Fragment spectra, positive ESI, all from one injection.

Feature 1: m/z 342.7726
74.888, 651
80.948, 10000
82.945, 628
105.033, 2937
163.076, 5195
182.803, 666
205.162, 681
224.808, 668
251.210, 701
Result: No confident match or formula. Retention time: 541 s.

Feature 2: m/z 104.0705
58.066, 10000 [C3H8N+]
61.040, 6562
62.037, 2056
62.043, 3154
62.929, 404
63.044, 1198
86.060, 428 [C4H8NO+]
95.049, 3157
104.070, 2203 [C4H10NO2+ (precursor)]
Result: Ion C4H10NO2+, likely [M+H]+ of C4H9NO2; structure open. Class: Carboxylic acids and derivatives. Retention time: 488 s.
Structure candidates for C4H9NO2 [M+H]+, most likely first: 2-aminobutyric acid, CCC(N)C(=O)O, p=0.22; Dimethylglycine, CN(C)CC(=O)O, p=0.08; other, p=0.70

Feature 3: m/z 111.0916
56.050, 143 [C3H6N+]
68.050, 587 [C4H6N+]
69.045, 648 [C3H5N2+]
70.065, 2020 [C4H8N+]
83.060, 483 [C4H7N2+]
88.004, 835
93.045, 137
95.060, 143 [C5H7N2+]
97.010, 734
109.076, 121
111.092, 10000 [C6H11N2+ (precursor)]
Result: Composition C6H11N2+; not identified further. Retention time: 601 s.

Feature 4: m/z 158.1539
55.055, 416 [C4H7+]
56.050, 1064 [C3H6N+]
58.066, 808 [C3H8N+]
59.061, 1164
70.065, 1517 [C4H8N+]
72.081, 400 [C4H10N+]
76.933, 392
83.049, 2186 [C5H7O+]
86.097, 1339 [C5H12N+]
90.977, 843
98.060, 1011
99.055, 448
100.076, 333 [C5H10NO+]
102.091, 2520 [C5H12NO+]
112.075, 1429
112.112, 4116 [C7H14N+]
114.066, 350
116.071, 1119
117.959, 1482
135.970, 876
135.981, 458
158.154, 10000 [C9H20NO+ (precursor)]
Result: Ion C9H20NO+, likely [M+H]+ of C9H19NO; structure open. Retention time: 531 s.

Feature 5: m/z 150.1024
58.066, 185 [C3H8N+]
68.050, 775 [C4H6N+]
69.045, 468 [C3H5N2+]
82.065, 158 [C5H8N+]
83.060, 611 [C4H7N2+]
86.060, 1094
87.004, 617
91.054, 940 [C7H7+]
93.045, 176 [C5H5N2+]
105.033, 124
108.055, 466 [C5H6N3+]
108.080, 317 [C7H10N+]
109.076, 2729 [C6H9N2+]
110.060, 969
110.071, 364 [C5H8N3+]
110.084, 2120
113.963, 122
123.092, 950 [C7H11N2+]
133.076, 1832 [C8H9N2+]
134.071, 899 [C7H8N3+]
141.065, 122
150.102, 10000 [C8H12N3+ (precursor)]
Result: Composition C8H12N3+; not identified further. Retention time: 557 s.

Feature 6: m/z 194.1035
68.050, 521 [C4H6N+]
81.045, 5342 [C4H5N2+]
111.092, 833 [C6H11N2+]
114.066, 9609 [C4H8N3O+]
123.067, 1482 [C5H7N4+]
136.086, 883 [C7H10N3+]
153.065, 825
166.109, 10000 [C7H12N5+]
194.103, 3533 [C8H12N5O+ (precursor)]
Result: Composition C8H12N5O+; not identified further. Retention time: 606 s.

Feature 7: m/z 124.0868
54.034, 384 [C3H4N+]
56.050, 155 [C3H6N+]
68.050, 130 [C4H6N+]
81.045, 2532 [C4H5N2+]
82.053, 770
83.060, 1569 [C4H7N2+]
95.060, 129 [C5H7N2+]
97.076, 108 [C5H9N2+]
107.060, 156 [C6H7N2+]
124.087, 10000 [C6H10N3+ (precursor)]
Result: Composition C6H10N3+; not identified further. Retention time: 611 s.

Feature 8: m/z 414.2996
76.039, 10000 [C2H6NO2+]
81.070, 3386 [C6H9+]
85.065, 1965 [C5H9O+]
93.070, 567 [C7H9+]
95.085, 481 [C7H11+]
133.101, 497 [C10H13+]
147.116, 481 [C11H15+]
157.101, 1414 [C12H13+]
159.117, 521 [C12H15+]
175.148, 419 [C13H19+]
211.148, 537 [C16H19+]
213.165, 626 [C16H21+]
227.179, 426 [C17H23+]
321.257, 2006 [C24H33+]
339.268, 2087 [C24H35O+]
414.301, 1036 [C26H40NO3+ (precursor)]
Result: Composition C26H40NO3+; not identified further. Retention time: 440 s.

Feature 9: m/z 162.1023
97.936, 132
105.851, 159
121.076, 276 [C7H9N2+]
122.071, 836 [C6H8N3+]
123.079, 235 [C6H9N3+•]
135.091, 135 [C8H11N2+]
140.081, 168
162.102, 10000 [C9H12N3+ (precursor)]
Result: Composition C9H12N3+; not identified further. Retention time: 572 s.

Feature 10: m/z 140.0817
57.045, 465 [C2H5N2+]
58.029, 1062 [C2H4NO+]
74.097, 1024
83.061, 420 [C4H7N2+]
95.060, 2004 [C5H7N2+]
97.076, 457 [C5H9N2+]
98.071, 10000 [C4H8N3+]
99.055, 3372 [C4H7N2O+]
99.091, 1324
112.087, 460 [C5H10N3+]
116.972, 3311
122.071, 6904 [C6H8N3+]
140.082, 8125 [C6H10N3O+ (precursor)]
Result: Composition C6H10N3O+; not identified further. Retention time: 608 s.

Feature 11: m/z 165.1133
59.061, 1754 [C2H7N2+]
83.060, 6289 [C4H7N2+]
107.060, 1476 [C6H7N2+]
120.081, 1169
123.092, 961 [C7H11N2+]
124.087, 10000 [C6H10N3+]
125.071, 910
125.082, 2288 [C5H9N4+]
142.967, 467
147.092, 914
148.087, 4792 [C8H10N3+]
149.070, 482
149.082, 462 [C7H9N4+]
165.113, 7285 [C8H13N4+ (precursor)]
Result: Composition C8H13N4+; not identified further. Retention time: 533 s.

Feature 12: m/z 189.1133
66.034, 751 [C4H4N+]
106.052, 558
107.060, 10000 [C6H7N2+]
123.964, 597
147.079, 524
148.087, 7290 [C8H10N3+]
149.082, 743 [C7H9N4+]
172.087, 778 [C10H10N3+]
189.114, 6045 [C10H13N4+ (precursor)]
Result: Composition C10H13N4+; not identified further. Retention time: 600 s.

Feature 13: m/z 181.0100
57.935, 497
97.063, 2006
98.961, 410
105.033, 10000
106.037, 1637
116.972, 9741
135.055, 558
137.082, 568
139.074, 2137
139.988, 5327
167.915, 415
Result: No confident match or formula. Retention time: 591 s.

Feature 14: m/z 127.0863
58.066, 2244 [C3H8N+]
59.061, 6040 [C2H7N2+]
67.935, 858
68.050, 683 [C4H6N+]
69.034, 1683 [C4H5O+]
70.065, 611 [C4H8N+]
81.045, 776 [C4H5N2+]
81.070, 1631
82.065, 2969 [C5H8N+]
84.081, 3118 [C5H10N+]
84.960, 2067
85.040, 2251 [C3H5N2O+]
85.076, 4436 [C4H9N2+]
86.060, 3325 [C4H8NO+]
86.097, 792
92.018, 643
99.091, 762 [C5H11N2+]
100.076, 614 [C5H10NO+]
108.044, 2493
109.076, 2375 [C6H9N2+]
110.060, 1299 [C6H8NO+]
127.087, 10000 [C6H11N2O+ (precursor)]
Result: Composition C6H11N2O+; not identified further. Retention time: 462 s.

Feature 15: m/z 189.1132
57.068, 251
79.933, 335
107.061, 568 [C6H7N2+]
120.965, 469
121.973, 575
123.964, 1426
148.087, 1918 [C8H10N3+]
172.087, 1675 [C10H10N3+]
189.114, 10000 [C10H13N4+ (precursor)]
Result: Composition C10H13N4+; not identified further. Retention time: 570 s.

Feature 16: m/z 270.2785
57.070, 3101 [C4H9+]
60.084, 387
71.086, 3862 [C5H11+]
120.934, 448
158.154, 4822 [C9H20NO+]
270.279, 10000 [C17H36NO+ (precursor)]
Result: Ion C17H36NO+, likely [M+H]+ of C17H35NO; structure open. Retention time: 461 s.
Structure candidates for C17H35NO [M+H]+, most likely first: N,N-bis(2-ethylhexyl)formamide, CCCCC(CC)CN(C=O)CC(CC)CCCC, p=0.28; N,N-dioctylformamide, CCCCCCCCN(C=O)CCCCCCCC, p=0.06; N-octylnonanamide, CCCCCCCCNC(=O)CCCCCCCC, p=0.04; other, p=0.62

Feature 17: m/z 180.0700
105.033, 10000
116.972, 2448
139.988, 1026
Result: No confident match or formula. Retention time: 527 s.

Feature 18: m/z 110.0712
68.050, 116 [C4H6N+]
69.045, 664 [C3H5N2+]
70.065, 231 [C4H8N+]
82.065, 61
83.061, 232 [C4H7N2+]
87.004, 382
88.004, 330
93.045, 356 [C5H5N2+]
97.010, 254
110.071, 10000 [C5H8N3+ (precursor)]
Result: Composition C5H8N3+; not identified further. Retention time: 569 s.

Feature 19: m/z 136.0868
63.018, 298
65.927, 270
71.029, 531
83.049, 413
91.000, 327
91.054, 4111
94.065, 622 [C6H8N+]
95.060, 2167 [C5H7N2+]
96.068, 720
109.076, 5068 [C6H9N2+]
111.969, 352
119.060, 527 [C7H7N2+]
136.087, 10000 [C7H10N3+ (precursor)]
Result: Composition C7H10N3+; not identified further. Retention time: 446 s.

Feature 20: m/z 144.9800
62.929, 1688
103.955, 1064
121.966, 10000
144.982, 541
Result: Unassigned. Retention time: 547 s.

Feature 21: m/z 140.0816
56.050, 598 [C3H6N+]
57.045, 1371 [C2H5N2+]
57.935, 527
58.029, 583 [C2H4NO+]
58.066, 1584 [C3H8N+]
59.061, 2113 [C2H7N2+]
74.097, 1716
82.065, 657 [C5H8N+]
85.076, 693 [C4H9N2+]
95.060, 765 [C5H7N2+]
97.076, 1324 [C5H9N2+]
98.071, 10000 [C4H8N3+]
99.055, 2749 [C4H7N2O+]
99.091, 2473
112.087, 1854 [C5H10N3+]
116.972, 7881
121.076, 729
122.071, 6396 [C6H8N3+]
140.082, 9023 [C6H10N3O+ (precursor)]
Result: Ion C6H10N3O+, likely [M+H]+ of C6H9N3O; structure open. Class: Organonitrogen compounds. Retention time: 578 s.

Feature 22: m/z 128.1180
58.066, 536 [C3H8N+]
59.061, 1729 [C2H7N2+]
70.065, 4038 [C4H8N+]
82.065, 475 [C5H8N+]
84.081, 2048 [C5H10N+]
85.076, 1276 [C4H9N2+]
86.060, 1210
87.092, 3403 [C4H11N2+]
88.076, 555
111.092, 10000 [C6H11N2+]
112.095, 424
128.118, 592 [C6H14N3+ (precursor)]
Result: Composition C6H14N3+; not identified further. Retention time: 589 s.

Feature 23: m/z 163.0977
54.034, 4614 [C3H4N+]
79.029, 681 [C4H3N2+]
80.037, 1785 [C4H4N2+•]
81.045, 2954 [C4H5N2+]
82.053, 1827
95.060, 1009 [C5H7N2+]
105.033, 921
121.064, 1702 [C6H7N3+•]
122.071, 10000 [C6H8N3+]
123.079, 1210 [C6H9N3+•]
136.087, 2917 [C7H10N3+]
140.082, 3093
163.097, 6924 [C8H11N4+ (precursor)]
Result: Composition C8H11N4+; not identified further. Retention time: 602 s.

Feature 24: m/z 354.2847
58.966, 532
59.050, 1454 [C3H7O+]
80.948, 544
87.044, 924 [C4H7O2+]
103.075, 10000 [C5H11O2+]
151.041, 614
308.899, 1170
334.317, 682
Result: Ion C17H40NO6+, likely [M+NH4]+ of C17H36O6; structure open. Class: Organooxygen compounds. Retention time: 553 s.
Structure candidates for C17H36O6 [M+NH4]+, most likely first: CCCCOCCOCCOCOCCOCCOCCCC, p=0.24; other, p=0.76

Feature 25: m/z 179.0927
68.050, 414 [C4H6N+]
95.060, 3096 [C5H7N2+]
96.056, 443 [C4H6N3+]
105.034, 9971
122.071, 417 [C6H8N3+]
137.082, 10000 [C6H9N4+]
138.102, 467
161.108, 454
179.093, 1669 [C8H11N4O+ (precursor)]
Result: Best ion formula, uncertain: C8H11N4O+. Retention time: 608 s.

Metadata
Sample origin: Homo sapiens
Instrument: Q Exactive
Preparation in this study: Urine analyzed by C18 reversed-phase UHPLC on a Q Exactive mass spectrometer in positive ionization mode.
Sample metadata: clinical group: healthy; material: urine; method: C18 RP-UHPLC positive mode, Q Exactive
Project: SEED Grants - - Urine
